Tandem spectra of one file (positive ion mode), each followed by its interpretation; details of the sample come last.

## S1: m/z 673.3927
(673.3921, 10000)(precursor)  (511.3381, 1351)(C30H48NaO5+ (loss of C6H10O5))  (185.0416, 329)(C6H10NaO5+)  (165.0914, 264)(C10H13O2+)  (145.0486, 228)(C6H9O4+)  (512.3459, 226)(C30H49NaO5+•)  (123.1157, 150)
Call: Ion C36H58NaO10+, likely [M+Na]+ of C36H58O10; structure open. Estimated probability 0.95. Observed at 5.0 min.
Possible structures for C36H58O10 [M+Na]+ (probability): Pedunculoside, CC1CCC2(C(=O)OC3OC(CO)C(O)C(O)C3O)CCC3(C)C(=CCC4C5(C)CCC(O)C(C)(CO)C5CCC43C)C2C1(C)O, p=7%; CC1C(CO)CCC2(C(=O)OC3OC(CO)C(O)C(O)C3O)CCC3(C)C(=CCC4C5(C)CC(O)C(O)C(C)(C)C5CCC43C)C12, p=4%; Rosamultin, CC1CCC2(C(=O)OC3OC(CO)C(O)C(O)C3O)CCC3(C)C(=CCC4C5(C)CC(O)C(O)C(C)(C)C5CCC43C)C2C1(C)O, p=3%; not listed, p=86%

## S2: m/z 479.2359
(263.1251, 10000)(C13H20NaO4+)  (310.1252, 4636)(C13H21NNaO6+ (loss of C9H15NO2))  (141.0159, 3789)(C4H6NaO4+)  (385.2363, 3708)  (432.2339, 3113)  (123.1173, 1836)(C9H15+)  (479.2379, 1803)(precursor)  (311.1285, 1175)  (265.1045, 1028)(C12H18NaO5+)  (264.1294, 944)  (386.2361, 889)  (433.2375, 844)  (387.2234, 457)  (81.0702, 403)(C6H9+)
Call: Ion C22H36N2NaO8+, likely [M+Na]+ of C22H36N2O8; structure open. Estimated probability 0.91. Observed at 7.8 min.

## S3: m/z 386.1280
(229.1084, 10000)(C12H13N4O+ (loss of C6H7NO2S))  (230.1139, 4946)  (386.1272, 3928)(precursor)  (231.1198, 3103)(C15H19S+ (loss of C3HN5O3))  (215.0907, 931)  (156.0100, 813)  (202.1029, 754)  (232.1264, 754)  (157.0484, 730)  (293.0703, 707)(C12H13N4O3S+ (loss of C6H7N))  (320.1464, 548)  (311.0869, 507)  (305.1308, 500)  (106.0638, 489)  (123.1167, 483)(C9H15+)
Call: Ion C18H20N5O3S+, likely [M+H]+ of C18H19N5O3S; structure open. Estimated probability 0.98. Observed at 5.9 min.
Possible structures for C18H19N5O3S [M+H]+ (probability): Nc1ccc(S(=O)(=O)Nc2nc3ccccc3nc2N2CCOCC2)cc1, p=11%; not listed, p=89%

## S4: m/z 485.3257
(441.3004, 10000)(C28H41O4+ (loss of C2H4O))  (442.3044, 3186)  (123.0812, 1359)(C8H11O+)  (145.0994, 1195)  (423.2892, 1195)(C28H39O3+ (loss of C2H6O2))  (241.1923, 938)  (187.1470, 662)  (173.1305, 615)  (203.1421, 615)(C14H19O+)  (485.3258, 615)(precursor)  (171.1171, 586)(C13H15+)  (395.2962, 562)  (175.1486, 515)(C13H19+)  (377.2695, 498)(C23H37O4+ (loss of C7H8O))  (201.1705, 492)  (231.1739, 486)(C16H23O+)  (299.2069, 475)  (161.1329, 463)(C12H17+)  (239.1609, 463)  (199.1482, 457)(C15H19+)
Call: Composition C30H45O5+; not identified further. Estimated probability 0.94. Observed at 6.1 min.

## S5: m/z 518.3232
(184.0723, 10000)(C5H15NO4P+)  (518.3239, 2080)(precursor)  (104.1078, 1543)(C5H14NO+)  (124.9991, 771)(C2H6O4P+)  (258.1093, 411)(C8H21NO6P+)  (86.0966, 410)(C5H12N+)  (185.0752, 403)
Call: [M+H]+ of LPC 18:3, C26H48NO7P (rule-based lipid annotation). Observed at 6.5 min.

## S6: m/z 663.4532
(495.2651, 10000)(C30H40O4P+ (loss of C12H24))  (551.3282, 7422)(C34H48O4P+ (loss of C8H16))  (607.3916, 4568)(C38H56O4P+ (loss of C4H8))  (496.2698, 3618)  (439.2038, 3103)(C26H32O4P+)  (552.3313, 2876)  (608.3950, 1727)  (663.4516, 1504)(precursor)  (440.2064, 932)  (383.1395, 734)(C22H24O4P+)  (553.3361, 614)  (497.2703, 598)
Call: Neutral formula C42H63O4P ([M+H]+); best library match Tris(2,4-di-tert-butylphenyl)phosphate, SMILES CC(C)(C)c1ccc(OP(=O)(Oc2ccc(C(C)(C)C)cc2C(C)(C)C)Oc2ccc(C(C)(C)C)cc2C(C)(C)C)c(C(C)(C)C)c1. Observed at 11.8 min.

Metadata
Source given for the study: food fermentation metagenome
Acquired on: maXis
Preparation in this study: Standard ethanol extraction; C18 reversed-phase UHPLC; Bruker maXis Impact QTOF, positive mode data-dependent MS/MS.
This injection: material: JG organic herbal infusion; cherries, raspberries, hibiscus; extract: ethanol; method: C18 UHPLC, positive mode, maXis Impact; beverage type: plant
Study: GFOP - Food - Beverage - plate28 beverage
Keywords: food, beverage, GFOP
